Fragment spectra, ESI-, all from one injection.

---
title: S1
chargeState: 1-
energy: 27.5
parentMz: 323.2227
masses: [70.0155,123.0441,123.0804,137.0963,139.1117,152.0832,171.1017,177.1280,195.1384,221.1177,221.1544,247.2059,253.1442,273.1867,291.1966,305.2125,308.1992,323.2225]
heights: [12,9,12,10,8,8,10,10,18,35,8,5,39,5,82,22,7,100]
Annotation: The ion is C19H31O4-. Estimated probability 1.00.
Assigned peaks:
  323.2225: precursor
  305.2125: C19H29O3-
  291.1966: C18H27O3-
  273.1867: C18H25O2-
  253.1442: C14H21O4-
  221.1544: C14H21O2-
  221.1177: C13H17O3-
  195.1384: C12H19O2-
  177.1280: C12H17O-

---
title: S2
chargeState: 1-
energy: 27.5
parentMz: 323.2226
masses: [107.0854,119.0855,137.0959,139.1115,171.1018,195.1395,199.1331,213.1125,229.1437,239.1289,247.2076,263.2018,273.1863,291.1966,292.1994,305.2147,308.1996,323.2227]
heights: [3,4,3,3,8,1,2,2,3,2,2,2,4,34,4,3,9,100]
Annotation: The ion is C19H31O4-. Estimated probability 1.00.
Assigned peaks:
  323.2227: precursor
  308.1996: C18H28O4-•
  291.1966: C18H27O3-
  273.1863: C18H25O2-
  263.2018: C17H27O2-
  247.2076: C17H27O-
  239.1289: C13H19O4-
  195.1395: C12H19O2-

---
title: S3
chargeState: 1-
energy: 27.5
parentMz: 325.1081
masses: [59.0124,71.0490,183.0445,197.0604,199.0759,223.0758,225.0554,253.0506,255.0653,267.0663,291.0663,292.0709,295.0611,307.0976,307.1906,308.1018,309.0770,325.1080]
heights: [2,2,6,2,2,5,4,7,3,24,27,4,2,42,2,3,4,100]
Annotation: The ion is C19H17O5-. Estimated probability 1.00.
Assigned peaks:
  325.1080: precursor
  309.0770: C18H13O5-
  307.0976: C19H15O4-
  295.0611: C17H11O5-
  291.0663: C18H11O4-
  267.0663: C16H11O4-
  253.0506: C15H9O4-
  225.0554: C14H9O3-
  223.0758: C15H11O2-
  199.0759: C13H11O2-
  197.0604: C13H9O2-
  183.0445: C12H7O2-

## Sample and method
Organism listed for the study: Morus alba
Instrument: Q Exactive
Study: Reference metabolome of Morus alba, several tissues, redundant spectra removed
